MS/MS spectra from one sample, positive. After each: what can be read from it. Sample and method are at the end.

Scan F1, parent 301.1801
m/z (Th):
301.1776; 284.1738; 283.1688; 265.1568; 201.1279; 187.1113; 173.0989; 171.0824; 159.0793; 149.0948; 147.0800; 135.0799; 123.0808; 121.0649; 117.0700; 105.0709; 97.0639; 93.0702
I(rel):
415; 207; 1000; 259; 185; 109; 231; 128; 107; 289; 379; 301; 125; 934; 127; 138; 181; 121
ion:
precursor; -; C19H23O2+ (H2O lost); -; C14H17O+ (C5H8O2 lost); C13H15O+ (C6H10O2 lost); -; -; C11H11O+ (C8H14O2 lost); -; C10H11O+ (C9H14O2 lost); C9H11O+ (C10H14O2 lost); C8H11O+ (C11H14O2 lost); C8H9O+ (C11H16O2 lost); C9H9+ (C10H16O3 lost); -; C6H9O+; C7H9+
-> C19H25O3+; most likely C19H24O3 as [M+H]+. No structure assigned. Likely class: Steroids and steroid derivatives. Observed at 166 s.
Ranked candidates for C19H24O3 [M+H]+: CC12C=CC(=O)C=C1CCC1C2C(O)CC2(C)C(=O)CCC12: 0.14; CC12C=CC(=O)CC1=CC(O)C1C2CCC2(C)C(=O)CCC12: 0.04; CC12C=CC(=O)C=C1CCC1C2CC(O)C2(C)C(=O)CCC12: 0.03; 14-Hydroxyandrosta-1,4-diene-3,17-dione, CC12C=CC(=O)C=C1CCC1C2CCC2(C)C(=O)CCC12O: 0.03; something else: 0.76

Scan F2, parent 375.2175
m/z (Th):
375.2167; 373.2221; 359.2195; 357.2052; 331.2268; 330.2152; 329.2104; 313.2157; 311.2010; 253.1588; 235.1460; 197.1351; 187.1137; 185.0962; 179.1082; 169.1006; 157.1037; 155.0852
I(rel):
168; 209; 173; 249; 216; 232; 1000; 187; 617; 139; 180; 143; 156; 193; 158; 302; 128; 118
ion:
precursor; -; -; C22H29O4+ (H2O lost); C21H31O3+ (CO2 lost); -; C21H29O3+ (CH2O2 lost); C21H29O2+ (CH2O3 lost); C21H27O2+ (CH2O2 + H2O lost); C18H21O+ (C4H10O4 lost); -; -; -; C13H13O+ (C9H18O4 lost); -; C13H13+; -; C12H11+
-> Composition C22H31O5+; not identified further. Observed at 168 s.

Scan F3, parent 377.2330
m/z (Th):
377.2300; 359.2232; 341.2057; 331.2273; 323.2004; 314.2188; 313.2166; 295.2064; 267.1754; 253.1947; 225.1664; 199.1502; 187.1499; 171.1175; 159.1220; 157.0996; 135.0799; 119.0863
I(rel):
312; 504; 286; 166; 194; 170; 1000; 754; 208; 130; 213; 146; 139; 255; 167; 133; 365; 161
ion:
precursor; C22H31O4+ (H2O lost); -; C21H31O3+ (CH2O2 lost); C22H27O2+ (3 H2O lost); -; C21H29O2+ (CH2O2 + H2O lost); C21H27O+ (CH6O4 lost); C19H23O+ (C3H10O4 lost); C19H25+ (C3H8O5 lost); -; -; -; C13H15+; -; -; C9H11O+; C9H11+
-> Composition C22H33O5+; not identified further. Observed at 174 s.

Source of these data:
Sample origin: Homo sapiens
Mass spectrometer: maXis
Preparation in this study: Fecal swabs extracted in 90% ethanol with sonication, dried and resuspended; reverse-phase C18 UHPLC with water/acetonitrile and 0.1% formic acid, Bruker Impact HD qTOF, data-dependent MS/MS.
Extract: 90% ethanol
Material: feces (swab extract)
Project: AMG 500 09202016
Tags: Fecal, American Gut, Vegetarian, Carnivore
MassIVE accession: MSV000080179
